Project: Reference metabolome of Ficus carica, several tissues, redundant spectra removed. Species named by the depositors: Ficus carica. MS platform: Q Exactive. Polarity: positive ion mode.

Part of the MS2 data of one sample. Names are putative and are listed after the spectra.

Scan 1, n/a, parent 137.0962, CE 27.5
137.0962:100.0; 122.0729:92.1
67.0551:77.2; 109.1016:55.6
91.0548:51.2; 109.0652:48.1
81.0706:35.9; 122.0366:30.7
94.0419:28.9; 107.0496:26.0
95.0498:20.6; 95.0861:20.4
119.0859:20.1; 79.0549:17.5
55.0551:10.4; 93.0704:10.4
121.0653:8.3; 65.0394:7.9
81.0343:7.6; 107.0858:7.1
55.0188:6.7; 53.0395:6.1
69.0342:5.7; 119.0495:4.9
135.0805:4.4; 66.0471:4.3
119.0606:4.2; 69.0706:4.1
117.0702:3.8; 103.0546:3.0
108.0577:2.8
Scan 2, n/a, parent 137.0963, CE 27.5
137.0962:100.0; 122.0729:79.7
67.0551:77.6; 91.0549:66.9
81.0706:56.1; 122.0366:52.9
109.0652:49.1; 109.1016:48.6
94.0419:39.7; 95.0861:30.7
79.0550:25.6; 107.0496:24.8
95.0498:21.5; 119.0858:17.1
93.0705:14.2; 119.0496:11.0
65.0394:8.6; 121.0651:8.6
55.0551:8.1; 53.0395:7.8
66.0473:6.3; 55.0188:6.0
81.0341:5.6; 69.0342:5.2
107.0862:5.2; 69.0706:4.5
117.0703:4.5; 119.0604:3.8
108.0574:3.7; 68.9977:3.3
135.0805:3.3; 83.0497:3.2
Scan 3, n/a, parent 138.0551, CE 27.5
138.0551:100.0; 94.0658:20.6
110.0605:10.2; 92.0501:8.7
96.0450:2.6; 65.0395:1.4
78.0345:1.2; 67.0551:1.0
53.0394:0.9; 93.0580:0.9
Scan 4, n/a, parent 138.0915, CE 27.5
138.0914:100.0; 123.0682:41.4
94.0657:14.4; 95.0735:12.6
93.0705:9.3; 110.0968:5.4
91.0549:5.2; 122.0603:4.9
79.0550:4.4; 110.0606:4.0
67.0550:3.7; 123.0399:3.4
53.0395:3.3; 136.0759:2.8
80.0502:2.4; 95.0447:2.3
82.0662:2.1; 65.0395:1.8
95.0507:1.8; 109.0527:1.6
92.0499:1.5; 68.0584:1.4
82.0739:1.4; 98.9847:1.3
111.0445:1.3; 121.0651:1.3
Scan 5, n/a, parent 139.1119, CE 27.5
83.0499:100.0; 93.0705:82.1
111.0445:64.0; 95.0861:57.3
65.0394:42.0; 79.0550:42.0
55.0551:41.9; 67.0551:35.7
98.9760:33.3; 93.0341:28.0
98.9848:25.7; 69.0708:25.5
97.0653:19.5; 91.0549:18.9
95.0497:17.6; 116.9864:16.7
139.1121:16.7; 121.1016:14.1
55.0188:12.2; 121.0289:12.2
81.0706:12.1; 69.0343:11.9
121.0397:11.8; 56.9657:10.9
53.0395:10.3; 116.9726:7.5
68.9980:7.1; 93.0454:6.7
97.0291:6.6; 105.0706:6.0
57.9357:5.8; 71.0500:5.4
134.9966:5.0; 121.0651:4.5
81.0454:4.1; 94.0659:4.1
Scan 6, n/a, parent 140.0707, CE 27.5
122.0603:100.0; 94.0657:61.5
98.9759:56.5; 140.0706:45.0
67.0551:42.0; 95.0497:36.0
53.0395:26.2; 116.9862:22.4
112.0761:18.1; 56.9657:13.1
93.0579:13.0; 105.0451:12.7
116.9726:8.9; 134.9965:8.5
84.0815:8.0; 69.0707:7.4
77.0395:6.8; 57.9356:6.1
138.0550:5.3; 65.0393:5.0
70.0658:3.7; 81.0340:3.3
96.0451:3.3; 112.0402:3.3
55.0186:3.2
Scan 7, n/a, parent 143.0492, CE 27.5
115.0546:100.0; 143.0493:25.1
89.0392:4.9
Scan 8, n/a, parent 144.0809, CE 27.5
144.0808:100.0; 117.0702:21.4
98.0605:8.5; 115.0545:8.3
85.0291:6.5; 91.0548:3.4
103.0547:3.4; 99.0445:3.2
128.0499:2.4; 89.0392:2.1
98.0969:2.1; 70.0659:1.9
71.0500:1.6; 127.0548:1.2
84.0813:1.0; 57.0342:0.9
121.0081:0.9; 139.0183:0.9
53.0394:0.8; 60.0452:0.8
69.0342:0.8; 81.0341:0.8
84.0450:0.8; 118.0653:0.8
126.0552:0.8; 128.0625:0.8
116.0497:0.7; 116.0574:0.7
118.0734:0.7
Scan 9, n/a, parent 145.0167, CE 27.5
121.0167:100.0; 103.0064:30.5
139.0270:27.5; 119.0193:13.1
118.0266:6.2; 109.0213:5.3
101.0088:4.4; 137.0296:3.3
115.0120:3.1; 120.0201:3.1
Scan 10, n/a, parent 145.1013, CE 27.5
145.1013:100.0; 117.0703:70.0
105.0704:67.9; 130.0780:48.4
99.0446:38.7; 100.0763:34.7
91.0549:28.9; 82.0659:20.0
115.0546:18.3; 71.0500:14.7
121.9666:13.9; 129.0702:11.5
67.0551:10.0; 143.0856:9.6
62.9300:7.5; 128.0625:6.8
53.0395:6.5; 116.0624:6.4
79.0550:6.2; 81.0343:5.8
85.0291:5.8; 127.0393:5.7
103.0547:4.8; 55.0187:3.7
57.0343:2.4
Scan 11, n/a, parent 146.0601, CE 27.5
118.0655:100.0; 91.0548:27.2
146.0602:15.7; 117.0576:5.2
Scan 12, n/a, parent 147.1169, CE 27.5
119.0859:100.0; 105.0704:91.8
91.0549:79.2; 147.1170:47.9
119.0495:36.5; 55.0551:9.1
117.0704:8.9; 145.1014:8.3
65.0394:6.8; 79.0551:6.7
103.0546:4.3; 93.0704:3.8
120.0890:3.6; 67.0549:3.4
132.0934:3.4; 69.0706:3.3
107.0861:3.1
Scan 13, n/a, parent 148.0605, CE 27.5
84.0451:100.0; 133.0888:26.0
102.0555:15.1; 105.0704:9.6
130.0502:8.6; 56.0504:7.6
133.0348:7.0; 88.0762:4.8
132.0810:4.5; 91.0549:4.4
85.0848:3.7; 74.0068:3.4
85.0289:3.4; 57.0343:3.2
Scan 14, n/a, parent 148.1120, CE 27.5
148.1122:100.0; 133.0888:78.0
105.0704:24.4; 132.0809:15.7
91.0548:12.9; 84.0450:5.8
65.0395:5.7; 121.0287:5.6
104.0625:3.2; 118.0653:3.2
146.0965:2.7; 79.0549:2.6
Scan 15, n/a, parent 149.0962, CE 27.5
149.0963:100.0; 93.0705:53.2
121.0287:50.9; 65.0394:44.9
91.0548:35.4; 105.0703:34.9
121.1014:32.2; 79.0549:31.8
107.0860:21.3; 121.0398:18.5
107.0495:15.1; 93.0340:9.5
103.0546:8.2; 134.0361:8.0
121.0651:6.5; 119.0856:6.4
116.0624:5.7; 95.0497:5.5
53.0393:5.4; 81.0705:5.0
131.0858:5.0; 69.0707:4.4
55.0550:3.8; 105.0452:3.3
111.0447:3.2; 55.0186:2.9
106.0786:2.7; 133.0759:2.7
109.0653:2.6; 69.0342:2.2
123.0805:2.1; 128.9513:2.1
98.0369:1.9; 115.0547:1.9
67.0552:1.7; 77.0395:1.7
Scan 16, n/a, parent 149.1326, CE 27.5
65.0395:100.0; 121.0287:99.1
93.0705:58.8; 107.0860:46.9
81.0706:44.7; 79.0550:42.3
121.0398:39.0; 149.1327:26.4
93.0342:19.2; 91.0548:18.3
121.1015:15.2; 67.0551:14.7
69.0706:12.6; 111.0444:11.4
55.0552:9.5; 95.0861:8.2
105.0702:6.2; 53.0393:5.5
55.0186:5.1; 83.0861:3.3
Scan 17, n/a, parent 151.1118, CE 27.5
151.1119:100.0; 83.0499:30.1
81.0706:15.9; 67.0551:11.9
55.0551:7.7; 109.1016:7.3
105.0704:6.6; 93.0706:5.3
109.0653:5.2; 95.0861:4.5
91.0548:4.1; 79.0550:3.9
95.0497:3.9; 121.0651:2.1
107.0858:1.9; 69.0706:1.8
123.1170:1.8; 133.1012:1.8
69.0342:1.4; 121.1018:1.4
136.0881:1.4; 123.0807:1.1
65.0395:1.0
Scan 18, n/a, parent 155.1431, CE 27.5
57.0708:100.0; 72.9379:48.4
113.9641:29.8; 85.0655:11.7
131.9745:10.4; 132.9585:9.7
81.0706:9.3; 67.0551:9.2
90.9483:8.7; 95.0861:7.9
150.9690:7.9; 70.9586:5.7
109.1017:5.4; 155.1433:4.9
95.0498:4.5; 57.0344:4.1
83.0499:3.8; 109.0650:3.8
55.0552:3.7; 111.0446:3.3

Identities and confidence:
1 (137.0962): C9H13O+; most likely C9H12O as [M+H]+. No structure assigned.
Candidates for C9H12O [M+H]+, with the chance of each: Mesitol, Cc1cc(C)c(O)c(C)c1, p=40%; 2,4,4-trimethylcyclohexa-2,5-dien-1-one, CC1=CC(C)(C)C=CC1=O, p=20%; 2,3,6-Trimethylphenol, Cc1ccc(C)c(O)c1C, p=6%; 3,4,5-trimethylphenol, Cc1cc(O)cc(C)c1C, p=5%; 2,3,5-trimethylphenol, Cc1cc(C)c(C)c(O)c1, p=4%; other, p=25%
Assigned peaks: 53.0395 C4H5+ (loss of C5H8O); 55.0188 C3H3O+ (loss of C6H10); 55.0551 C4H7+ (loss of C5H6O); 65.0394 C5H5+ (loss of C4H8O); 67.0551 C5H7+ (loss of C4H6O); 69.0342 C4H5O+ (loss of C5H8); 69.0706 C5H9+ (loss of C4H4O); 79.0549 C6H7+ (loss of C3H6O); 81.0343 C5H5O+ (loss of C4H8); 81.0706 C6H9+ (loss of C3H4O); 91.0548 C7H7+ (loss of C2H6O); 93.0704 C7H9+ (loss of C2H4O); 94.0419 C6H6O+•; 95.0498 C6H7O+ (loss of C3H6); 95.0861 C7H11+ (loss of C2H2O); 107.0496 C7H7O+ (loss of C2H6); 107.0858 C8H11+ (loss of CH2O); 109.0652 C7H9O+ (loss of C2H4); 109.1016 C8H13+ (loss of CO); 119.0859 C9H11+ (loss of H2O); 121.0653 C8H9O+ (loss of CH4); 122.0729 C8H10O+•; 137.0962 C9H13O+ (precursor)
2 (137.0963): C9H13O+; most likely C9H12O as [M+H]+. No structure assigned.
Candidates for C9H12O [M+H]+, with the chance of each: Mesitol, Cc1cc(C)c(O)c(C)c1, p=40%; 2,4,4-trimethylcyclohexa-2,5-dien-1-one, CC1=CC(C)(C)C=CC1=O, p=20%; 2,3,6-Trimethylphenol, Cc1ccc(C)c(O)c1C, p=6%; 3,4,5-trimethylphenol, Cc1cc(O)cc(C)c1C, p=5%; 2,3,5-trimethylphenol, Cc1cc(C)c(C)c(O)c1, p=4%; other, p=25%
Assigned peaks: 53.0395 C4H5+ (loss of C5H8O); 55.0188 C3H3O+ (loss of C6H10); 55.0551 C4H7+ (loss of C5H6O); 65.0394 C5H5+ (loss of C4H8O); 67.0551 C5H7+ (loss of C4H6O); 69.0342 C4H5O+ (loss of C5H8); 69.0706 C5H9+ (loss of C4H4O); 79.0550 C6H7+ (loss of C3H6O); 81.0341 C5H5O+ (loss of C4H8); 81.0706 C6H9+ (loss of C3H4O); 83.0497 C5H7O+ (loss of C4H6); 91.0549 C7H7+ (loss of C2H6O); 93.0705 C7H9+ (loss of C2H4O); 94.0419 C6H6O+•; 95.0498 C6H7O+ (loss of C3H6); 95.0861 C7H11+ (loss of C2H2O); 107.0496 C7H7O+ (loss of C2H6); 107.0862 C8H11+ (loss of CH2O); 109.0652 C7H9O+ (loss of C2H4); 109.1016 C8H13+ (loss of CO); 119.0858 C9H11+ (loss of H2O); 121.0651 C8H9O+ (loss of CH4); 122.0729 C8H10O+•; 137.0962 C9H13O+ (precursor)
3 (138.0551): Ion formula C7H8NO2+; adduct and structure open. Likely class: Pyridines and derivatives.
Assigned peaks: 53.0394 C4H5+ (loss of C3H3NO2); 65.0395 C5H5+ (loss of C2H3NO2); 67.0551 C5H7+ (loss of C2HNO2); 78.0345 C5H4N+ (loss of C2H4O2); 92.0501 C6H6N+ (loss of CH2O2); 94.0658 C6H8N+ (loss of CO2); 96.0450 C5H6NO+ (loss of C2H2O); 110.0605 C6H8NO+ (loss of CO); 138.0551 C7H8NO2+ (precursor)
4 (138.0915): C8H12NO+; most likely C8H11NO as [M+H]+. No structure assigned.
Assigned peaks: 53.0395 C4H5+ (loss of C4H7NO); 65.0395 C5H5+ (loss of C3H7NO); 67.0550 C5H7+ (loss of C3H5NO); 79.0550 C6H7+ (loss of C2H5NO); 80.0502 C5H6N+ (loss of C3H6O); 82.0662 C5H8N+ (loss of C3H4O); 91.0549 C7H7+ (loss of CH5NO); 93.0705 C7H9+ (loss of CH3NO); 94.0657 C6H8N+ (loss of C2H4O); 110.0606 C6H8NO+ (loss of C2H4); 110.0968 C7H12N+ (loss of CO); 122.0603 C7H8NO+ (loss of CH4); 123.0682 C7H9NO+•; 138.0914 C8H12NO+ (precursor)
5 (139.1119): Ion formula C9H15O+; adduct and structure open.
Candidates for C9H14O [M+H]+, with the chance of each: 2,4-Nonadienal, CCCCC=CC=CC=O, p=25%; other, p=75%
Assigned peaks: 53.0395 C4H5+ (loss of C5H10O); 55.0188 C3H3O+ (loss of C6H12); 55.0551 C4H7+ (loss of C5H8O); 65.0394 C5H5+ (loss of C4H10O); 67.0551 C5H7+ (loss of C4H8O); 69.0343 C4H5O+ (loss of C5H10); 69.0708 C5H9+ (loss of C4H6O); 71.0500 C4H7O+ (loss of C5H8); 79.0550 C6H7+ (loss of C3H8O); 81.0706 C6H9+ (loss of C3H6O); 83.0499 C5H7O+ (loss of C4H8); 91.0549 C7H7+ (loss of C2H8O); 93.0705 C7H9+ (loss of C2H6O); 95.0497 C6H7O+ (loss of C3H8); 95.0861 C7H11+ (loss of C2H4O); 97.0653 C6H9O+ (loss of C3H6); 105.0706 C8H9+ (loss of CH6O); 121.1016 C9H13+ (loss of H2O); 139.1121 C9H15O+ (precursor)
6 (140.0707): Ion formula C7H10NO2+; adduct and structure open.
Assigned peaks: 53.0395 C4H5+ (loss of C3H5NO2); 65.0393 C5H5+ (loss of C2H5NO2); 67.0551 C5H7+ (loss of C2H3NO2); 69.0707 C5H9+ (loss of C2HNO2); 77.0395 C6H5+ (loss of CH5NO2); 84.0815 C5H10N+ (loss of C2O2); 93.0579 C6H7N+•; 94.0657 C6H8N+ (loss of CH2O2); 95.0497 C6H7O+ (loss of CH3NO); 112.0761 C6H10NO+ (loss of CO); 122.0603 C7H8NO+ (loss of H2O); 140.0706 C7H10NO2+ (precursor)
7 (143.0492): Ion formula C10H7O+; adduct and structure open.
Assigned peaks: 89.0392 C7H5+ (loss of C3H2O); 115.0546 C9H7+ (loss of CO); 143.0493 C10H7O+ (precursor)
8 (144.0809): Ion formula C10H10N+; adduct and structure open.
Assigned peaks: 89.0392 C7H5+ (loss of C3H5N); 91.0548 C7H7+ (loss of C3H3N); 103.0547 C8H7+ (loss of C2H3N); 115.0545 C9H7+ (loss of CH3N); 117.0702 C9H9+ (loss of HCN); 127.0548 C10H7+ (loss of NH3); 128.0499 C9H6N+ (loss of CH4); 144.0808 C10H10N+ (precursor)
9 (145.0167): No annotation.
10 (145.1013): Ion formula C11H13+; adduct and structure open.
Assigned peaks: 53.0395 C4H5+ (loss of C7H8); 67.0551 C5H7+ (loss of C6H6); 79.0550 C6H7+ (loss of C5H6); 91.0549 C7H7+ (loss of C4H6); 103.0547 C8H7+ (loss of C3H6); 105.0704 C8H9+ (loss of C3H4); 115.0546 C9H7+ (loss of C2H6); 117.0703 C9H9+ (loss of C2H4); 129.0702 C10H9+ (loss of CH4); 130.0780 C10H10+•; 145.1013 C11H13+ (precursor)
11 (146.0601): Ion formula C9H8NO+; adduct and structure open.
Assigned peaks: 91.0548 C7H7+ (loss of C2HNO); 118.0655 C8H8N+ (loss of CO); 146.0602 C9H8NO+ (precursor)
12 (147.1169): Ion formula C11H15+; adduct and structure open.
Assigned peaks: 55.0551 C4H7+ (loss of C7H8); 65.0394 C5H5+ (loss of C6H10); 79.0551 C6H7+ (loss of C5H8); 91.0549 C7H7+ (loss of C4H8); 103.0546 C8H7+ (loss of C3H8); 105.0704 C8H9+ (loss of C3H6); 117.0704 C9H9+ (loss of C2H6); 119.0859 C9H11+ (loss of C2H4); 147.1170 C11H15+ (precursor)
13 (148.0605): C5H10NO4+; most likely C5H9NO4 as [M+H]+. No structure assigned.
Candidates for C5H9NO4 [M+H]+, with the chance of each: glutamic acid, NC(CCC(=O)O)C(=O)O, p=31%; 4-Hydroxyglutamate semialdehyde, NC(CC(O)C=O)C(=O)O, p=10%; other, p=59%
Assigned peaks: 56.0504 C3H6N+ (loss of C2H4O4); 84.0451 C4H6NO+ (loss of CH2O2 + H2O); 102.0555 C4H8NO2+ (loss of CH2O2); 130.0502 C5H8NO3+ (loss of H2O)
14 (148.1120): Ion formula C10H14N+; adduct and structure open.
Assigned peaks: 65.0395 C5H5+ (loss of C5H9N); 91.0548 C7H7+ (loss of C3H7N); 105.0704 C8H9+ (loss of C2H5N); 118.0653 C8H8N+ (loss of C2H6); 132.0809 C9H10N+ (loss of CH4); 148.1122 C10H14N+ (precursor)
15 (149.0962): Ion formula C10H13O+; adduct and structure open.
Assigned peaks: 53.0393 C4H5+ (loss of C6H8O); 55.0186 C3H3O+ (loss of C7H10); 55.0550 C4H7+ (loss of C6H6O); 65.0394 C5H5+ (loss of C5H8O); 69.0342 C4H5O+ (loss of C6H8); 69.0707 C5H9+ (loss of C5H4O); 79.0549 C6H7+ (loss of C4H6O); 81.0705 C6H9+ (loss of C4H4O); 91.0548 C7H7+ (loss of C3H6O); 93.0340 C6H5O+ (loss of C4H8); 93.0705 C7H9+ (loss of C3H4O); 95.0497 C6H7O+ (loss of C4H6); 103.0546 C8H7+ (loss of C2H6O); 105.0703 C8H9+ (loss of C2H4O); 107.0495 C7H7O+ (loss of C3H6); 107.0860 C8H11+ (loss of C2H2O); 109.0653 C7H9O+ (loss of C3H4); 116.0624 C9H8+•; 119.0856 C9H11+ (loss of CH2O); 121.0651 C8H9O+ (loss of C2H4); 121.1014 C9H13+ (loss of CO); 131.0858 C10H11+ (loss of H2O); 149.0963 C10H13O+ (precursor)
16 (149.1326): Ion formula C11H17+; adduct and structure open.
Assigned peaks: 53.0393 C4H5+ (loss of C7H12); 55.0552 C4H7+ (loss of C7H10); 65.0395 C5H5+ (loss of C6H12); 67.0551 C5H7+ (loss of C6H10); 69.0706 C5H9+ (loss of C6H8); 79.0550 C6H7+ (loss of C5H10); 81.0706 C6H9+ (loss of C5H8); 91.0548 C7H7+ (loss of C4H10); 93.0705 C7H9+ (loss of C4H8); 95.0861 C7H11+ (loss of C4H6); 105.0702 C8H9+ (loss of C3H8); 107.0860 C8H11+ (loss of C3H6); 121.1015 C9H13+ (loss of C2H4); 149.1327 C11H17+ (precursor)
17 (151.1118): C10H15O+; most likely C10H14O as [M+H]+. No structure assigned.
Assigned peaks: 55.0551 C4H7+ (loss of C6H8O); 67.0551 C5H7+ (loss of C5H8O); 69.0342 C4H5O+ (loss of C6H10); 69.0706 C5H9+ (loss of C5H6O); 79.0550 C6H7+ (loss of C4H8O); 81.0706 C6H9+ (loss of C4H6O); 83.0499 C5H7O+ (loss of C5H8); 91.0548 C7H7+ (loss of C3H8O); 93.0706 C7H9+ (loss of C3H6O); 95.0497 C6H7O+ (loss of C4H8); 95.0861 C7H11+ (loss of C3H4O); 105.0704 C8H9+ (loss of C2H6O); 107.0858 C8H11+ (loss of C2H4O); 109.0653 C7H9O+ (loss of C3H6); 109.1016 C8H13+ (loss of C2H2O); 121.0651 C8H9O+ (loss of C2H6); 121.1018 C9H13+ (loss of CH2O); 123.1170 C9H15+ (loss of CO); 133.1012 C10H13+ (loss of H2O); 151.1119 C10H15O+ (precursor)
18 (155.1431): C10H19O+; most likely C10H18O as [M+H]+. No structure assigned.
Assigned peaks: 57.0344 C3H5O+ (loss of C7H14); 57.0708 C4H9+ (loss of C6H10O); 67.0551 C5H7+ (loss of C5H12O); 81.0706 C6H9+ (loss of C4H10O); 85.0655 C5H9O+ (loss of C5H10); 95.0861 C7H11+ (loss of C3H8O); 109.1017 C8H13+ (loss of C2H6O); 155.1433 C10H19O+ (precursor)
